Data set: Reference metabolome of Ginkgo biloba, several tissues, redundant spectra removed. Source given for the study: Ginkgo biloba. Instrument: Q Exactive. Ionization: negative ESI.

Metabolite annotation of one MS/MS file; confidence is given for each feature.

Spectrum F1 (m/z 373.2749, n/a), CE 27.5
strong (>30%): 329.285 [C23H37O- (loss of CO2)] 373.275 [C24H37O3- (precursor)]
medium (5-30%): 106.041 119.049 121.028 247.207 330.289
weak (<5%): 291.197
Annotation: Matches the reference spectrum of Ginkgolic acid ii. Formula C24H38O3, ion [M-H]-, structure CCCCCCC=CCCCCCCCCCc1cccc(O)c1C(=O)O. Chain, branch and double-bond positions are not determined.

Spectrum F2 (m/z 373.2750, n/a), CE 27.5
strong (>30%): 329.285 [C23H37O- (loss of CO2)] 373.275 [C24H37O3- (precursor)]
medium (5-30%): 106.041 119.049 121.028 330.288
weak (<5%): 59.012
Annotation: Putatively Ginkgolic acid ii (C24H38O3, [M-H]-): C(C)CCCCC=CCCCCCCCCCc1cccc(O)c1C(=O)O The spectrum does not place double bonds or branches.

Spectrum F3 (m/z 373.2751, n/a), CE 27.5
strong (>30%): 329.285 [C23H37O- (loss of CO2)] 373.275 [C24H37O3- (precursor)]
medium (5-30%): 119.049 121.028
weak (<5%): 106.041 189.128 [C13H17O-] 285.828 330.291
Annotation: [M-H]- of Ginkgolic acid ii (C24H38O3); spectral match. CCCCCCC=CCCCCCCCCCc1cccc(O)c1C(=O)O Chain, branch and double-bond positions are not determined.

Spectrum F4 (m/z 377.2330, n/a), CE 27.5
strong (>30%): 333.244 [C21H33O3- (loss of CO2)] 377.234 [C22H33O5- (precursor)]
medium (5-30%): 108.020 122.036 135.044 247.170 [C16H23O2-] 263.165 [C16H23O3-] 295.228 [C18H31O3- (loss of C4H2O2)] 315.233 [C21H31O2- (loss of CH2O3)] 317.210
weak (<5%): 59.012 95.049 121.028 195.138 205.123 [C13H17O2-] 219.139 [C14H19O2-] 261.186 [C17H25O2-] 277.217 278.113 296.231 331.228 [C21H31O3- (loss of CH2O2)] 334.247
Annotation: Composition C22H33O5-; not identified further. (p = 1.00)

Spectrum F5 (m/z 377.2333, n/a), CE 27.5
strong (>30%): 231.175 [C16H23O-] 259.170 [C17H23O2-] 303.160 [C18H23O4- (loss of C4H10O)] 315.233 [C21H31O2- (loss of CH2O3)] 359.223 [C22H31O4- (loss of H2O)]
medium (5-30%): 99.080 106.041 119.049 121.028 133.065 150.031 163.039 175.112 203.143 275.129 [C16H19O4-] 377.232 [C22H33O5- (precursor)]
weak (<5%): 177.055 182.021 215.143 219.102 316.237 333.243 [C21H33O3- (loss of CO2)]
Annotation: Composition C22H33O5-; not identified further. (p = 0.99)

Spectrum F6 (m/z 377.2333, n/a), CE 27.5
strong (>30%): 219.139 [C14H19O2-] 377.233 [C22H33O5- (precursor)]
medium (5-30%): 191.143 303.233 [C20H31O2- (loss of C2H2O3)] 333.244 [C21H33O3- (loss of CO2)]
weak (<5%): 106.041 113.096 121.028 220.142 331.228 [C21H31O3- (loss of CH2O2)]
Annotation: Composition C22H33O5-; not identified further. (p = 1.00)

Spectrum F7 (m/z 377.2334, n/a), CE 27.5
strong (>30%): 219.139 [C14H19O2-] 377.234 [C22H33O5- (precursor)]
medium (5-30%): 191.143 [C13H19O-] 303.233 [C20H31O2- (loss of C2H2O3)] 333.244 [C21H33O3- (loss of CO2)]
weak (<5%): 106.041 113.096 121.028 220.142 235.134 315.234 331.228 [C21H31O3- (loss of CH2O2)]
Annotation: Composition C22H33O5-; not identified further. (p = 1.00)

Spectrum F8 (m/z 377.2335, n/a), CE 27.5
strong (>30%): 333.244 [C21H33O3- (loss of CO2)] 377.233 [C22H33O5- (precursor)]
medium (5-30%): 122.036 135.044 219.139 [C14H19O2-] 315.233 [C21H31O2- (loss of CH2O3)] 331.228 [C21H31O3- (loss of CH2O2)]
weak (<5%): 108.020 205.123 235.133 334.246
Annotation: Composition C22H33O5-; not identified further. (p = 0.99)

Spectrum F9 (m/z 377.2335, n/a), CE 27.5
strong (>30%): 377.234 [C22H33O5- (precursor)]
medium (5-30%): 119.049 203.144 [C14H19O-] 219.139 [C14H19O2-] 233.154 [C15H21O2-] 285.223 [C20H29O- (loss of C2H4O4)] 297.223 [C21H29O- (loss of CH4O4)] 315.233 [C21H31O2- (loss of CH2O3)] 333.244 [C21H33O3- (loss of CO2)]
weak (<5%): 99.080 106.041 107.049 121.028 133.065 191.143 217.159 [C15H21O-] 220.143 286.227 295.206 [C21H27O- (loss of CH6O4)] 298.226 313.217 [C21H29O2- (loss of CH2O2 + H2O)] 331.229 [C21H31O3- (loss of CH2O2)]
Annotation: Composition C22H33O5-; not identified further. (p = 0.99)

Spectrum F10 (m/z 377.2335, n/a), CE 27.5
strong (>30%): 150.031 203.143 [C14H19O-] 275.129 [C16H19O4-] 315.233 [C21H31O2- (loss of CH2O3)] 359.223 [C22H31O4- (loss of H2O)]
medium (5-30%): 106.041 119.049 121.028 163.039 182.021 231.139 [C15H19O2-] 233.154 [C15H21O2-] 316.236 377.233 [C22H33O5- (precursor)]
weak (<5%): 107.049 133.065 175.112 [C12H15O-] 177.055 189.127 204.147 360.226
Annotation: Composition C22H33O5-; not identified further. Likely class: Fatty Acyls. (p = 1.00)

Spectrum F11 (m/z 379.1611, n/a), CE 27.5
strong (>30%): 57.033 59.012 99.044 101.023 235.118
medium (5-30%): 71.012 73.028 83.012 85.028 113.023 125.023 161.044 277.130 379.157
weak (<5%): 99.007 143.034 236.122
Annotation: Not annotated.

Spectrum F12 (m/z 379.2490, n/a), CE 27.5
strong (>30%): 307.264 [C20H35O2- (loss of C2O3)] 335.259 [C21H35O3- (loss of CO2)]
medium (5-30%): 81.033 84.020 98.036 99.044 108.020 126.031 263.238 [C18H31O-] 275.238 [C19H31O-] 289.254 [C20H33O- (loss of C2H2O4)] 291.233 [C19H31O2- (loss of C3H4O3)] 293.249 [C19H33O2- (loss of C3H2O3)] 308.268 317.249 [C21H33O2- (loss of CH2O3)]
weak (<5%): 59.012 69.033 80.025 291.270 336.263
Annotation: Composition C22H35O5-; not identified further. (p = 1.00)

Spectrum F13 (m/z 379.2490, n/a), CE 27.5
strong (>30%): 379.249 [C22H35O5- (precursor)]
medium (5-30%): 85.065 219.175 [C15H23O-] 247.170 [C16H23O2-] 299.238 [C21H31O- (loss of CH4O4)] 333.244 [C21H33O3- (loss of CH2O2)] 335.259 [C21H35O3- (loss of CO2)]
weak (<5%): 58.005 106.041 113.059 115.075 119.049 121.028 220.179 231.175 [C16H23O-] 248.174 277.181 [C17H25O3-] 303.232 315.234 [C21H31O2- (loss of CH2O2 + H2O)] 317.249 [C21H33O2- (loss of CH2O3)] 331.230 336.263
Annotation: Composition C22H35O5-; not identified further. (p = 1.00)

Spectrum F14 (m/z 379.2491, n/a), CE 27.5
strong (>30%): 233.154 [C15H21O2-] 379.249 [C22H35O5- (precursor)]
medium (5-30%): 99.080 205.159 [C14H21O-] 299.238 [C21H31O- (loss of CH4O4)] 333.244 [C21H33O3- (loss of CH2O2)] 335.259 [C21H35O3- (loss of CO2)]
weak (<5%): 106.041 119.049 121.028 129.091 217.159 [C15H21O-] 231.138 234.157 263.165 [C16H23O3-] 303.233 [C20H31O2- (loss of C2H4O3)] 315.235 317.249 [C21H33O2- (loss of CH2O3)] 331.228 [C21H31O3- (loss of CH4O2)] 334.248 336.264
Annotation: Composition C22H35O5-; not identified further. (p = 1.00)

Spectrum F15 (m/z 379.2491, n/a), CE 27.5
strong (>30%): 219.139 [C14H19O2-] 379.249 [C22H35O5- (precursor)]
medium (5-30%): 113.096 191.143 249.150 [C15H21O3-] 299.238 [C21H31O- (loss of CH4O4)] 333.244 [C21H33O3- (loss of CH2O2)] 335.259 [C21H35O3- (loss of CO2)]
weak (<5%): 58.005 106.041 119.049 121.028 143.107 203.144 [C14H19O-] 220.142 247.134 [C15H19O3-] 303.233 [C20H31O2- (loss of C2H4O3)] 315.232 317.248 [C21H33O2- (loss of CH2O3)] 331.228 [C21H31O3- (loss of CH4O2)] 334.248 336.263
Annotation: Composition C22H35O5-; not identified further. Likely class: Fatty Acyls. (p = 1.00)

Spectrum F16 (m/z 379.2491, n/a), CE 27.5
strong (>30%): 379.249 [C22H35O5- (precursor)]
medium (5-30%): 233.191 [C16H25O-] 261.186 [C17H25O2-] 299.238 [C21H31O- (loss of CH4O4)] 333.244 [C21H33O3- (loss of CH2O2)] 335.260 [C21H35O3- (loss of CO2)]
weak (<5%): 71.049 101.059 106.041 119.049 121.028 231.175 245.191 [C17H25O-] 262.190 291.197 [C18H27O3- (loss of C4H8O2)] 303.233 [C20H31O2- (loss of C2H4O3)] 313.217 315.233 [C21H31O2- (loss of CH2O2 + H2O)] 317.249 [C21H33O2- (loss of CH2O3)] 331.228 [C21H31O3- (loss of CH4O2)] 334.246 336.263
Annotation: Composition C22H35O5-; not identified further. (p = 1.00)

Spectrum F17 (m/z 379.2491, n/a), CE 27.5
strong (>30%): 335.259 [C21H35O3- (loss of CO2)] 379.249 [C22H35O5- (precursor)]
medium (5-30%): 233.154 [C15H21O2-] 333.244 [C21H33O3- (loss of CH2O2)]
weak (<5%): 121.028 163.112 191.107 205.159 289.217 [C19H29O2- (loss of C3H6O3)] 313.217 [C21H29O2- (loss of CH6O3)] 315.233 317.249 [C21H33O2- (loss of CH2O3)] 331.228 [C21H31O3- (loss of CH4O2)] 334.247 336.263
Annotation: Composition C22H35O5-; not identified further. (p = 1.00)

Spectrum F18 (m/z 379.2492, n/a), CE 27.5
strong (>30%): 379.249 [C22H35O5- (precursor)]
medium (5-30%): 85.064 219.175 [C15H23O-] 247.170 [C16H23O2-] 299.238 [C21H31O- (loss of CH4O4)] 333.244 [C21H33O3- (loss of CH2O2)] 335.259 [C21H35O3- (loss of CO2)]
weak (<5%): 106.041 108.020 113.059 115.075 119.049 121.028 231.175 [C16H23O-] 245.154 [C16H21O2-] 248.174 277.181 [C17H25O3-] 303.233 [C20H31O2- (loss of C2H4O3)] 315.233 [C21H31O2- (loss of CH2O2 + H2O)] 317.249 [C21H33O2- (loss of CH2O3)] 331.229 [C21H31O3- (loss of CH4O2)] 334.246
Annotation: Composition C22H35O5-; not identified further. (p = 1.00)

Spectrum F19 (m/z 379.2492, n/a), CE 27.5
strong (>30%): 307.264 [C20H35O2- (loss of C2O3)] 335.259 [C21H35O3- (loss of CO2)]
medium (5-30%): 59.013 81.033 84.020 98.036 99.044 108.020 126.031 263.238 [C18H31O-] 275.238 [C19H31O-] 289.254 [C20H33O- (loss of C2H2O4)] 293.249 [C19H33O2- (loss of C3H2O3)] 317.248 [C21H33O2- (loss of CH2O3)] 379.248 [C22H35O5- (precursor)]
weak (<5%): 69.033 265.254 291.234 297.243 [C18H33O3- (loss of C4H2O2)] 308.268 351.146
Annotation: Composition C22H35O5-; not identified further. (p = 1.00)

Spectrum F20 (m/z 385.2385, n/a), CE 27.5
strong (>30%): 385.239 [C24H33O4- (precursor)]
medium (5-30%): 203.143 [C14H19O-] 231.175 [C16H23O-] 243.175 [C17H23O-] 323.238 [C23H31O- (loss of CH2O3)]
weak (<5%): 106.041 107.049 119.049 121.028 133.065 150.031 163.039 177.055 217.160 [C15H21O-] 229.160 [C16H21O-] 231.139 [C15H19O2-] 247.135 [C15H19O3-] 253.160 [C18H21O-] 271.171 [C18H23O2-] 287.167 316.166 341.248 [C23H33O2- (loss of CO2)]
Annotation: C24H33O4-; most likely C24H34O4 as [M-H]-. No structure assigned. (p = 0.94)

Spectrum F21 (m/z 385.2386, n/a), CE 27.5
strong (>30%): 385.239 [C24H33O4- (precursor)]
medium (5-30%): 106.041 107.049 119.049 121.028 243.175 [C17H23O-] 323.238 [C23H31O- (loss of CH2O3)] 341.248 [C23H33O2- (loss of CO2)]
weak (<5%): 92.025 113.096 121.101 133.065 189.128 [C13H17O-] 203.144 [C14H19O-] 215.144 [C15H19O-] 217.159 219.138 [C14H19O2-] 227.144 [C16H19O-] 233.154 [C15H21O2-] 244.179 245.155 [C16H21O2-] 283.207 [C20H27O-]
Annotation: C24H33O4-; most likely C24H34O4 as [M-H]-. No structure assigned. (p = 0.96)

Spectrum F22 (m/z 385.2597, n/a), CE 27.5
strong (>30%): 249.222 [C17H29O-] 293.212 [C18H29O3- (loss of C3H8O3)] 311.223 [C18H31O4- (loss of C3H6O2)] 385.260 [C21H37O6- (precursor)]
medium (5-30%): 59.012
weak (<5%): 250.225 312.227
Annotation: Composition C21H37O6-; not identified further. (p = 1.00)

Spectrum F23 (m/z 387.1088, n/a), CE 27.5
strong (>30%): 177.018 178.026 193.050 [C10H9O4-]
medium (5-30%): 149.023 192.042 [C10H8O4-•]
weak (<5%): 59.012 121.028 150.031 179.033 180.042 195.065 387.108 [C20H19O8- (precursor)]
Annotation: Composition C20H19O8-; not identified further. (p = 0.97)

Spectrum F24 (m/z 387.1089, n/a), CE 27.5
strong (>30%): 372.085 [C19H16O8-•] 387.109 [C20H19O8- (precursor)]
medium (5-30%): 213.055 [C13H9O3-] 225.055 [C14H9O3-] 240.042 241.050 [C14H9O4-] 253.051 [C15H9O4-] 268.038 [C15H8O5-•] 269.046 [C15H9O5-] 297.040 [C16H9O6- (loss of C4H10O2)] 344.090
weak (<5%): 61.987 197.060 [C13H9O2-] 268.074 281.046 283.061 296.033 311.056 357.062 [C18H13O8- (loss of C2H6)] 373.089
Annotation: C20H19O8-; most likely C20H20O8 as [M-H]-. No structure assigned. (p = 0.97)

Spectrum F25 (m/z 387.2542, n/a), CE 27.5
strong (>30%): 231.175 [C16H23O-] 387.254 [C24H35O4- (precursor)]
medium (5-30%): 106.041 119.049 243.175 [C17H23O-] 325.254 [C23H33O- (loss of CH2O3)] 343.264 [C23H35O2- (loss of CO2)]
weak (<5%): 92.025 107.049 113.096 121.028 133.065 203.144 217.159 229.159 [C16H21O-] 232.179 245.191 [C17H25O-]
Annotation: Composition C24H35O4-; not identified further. (p = 1.00)
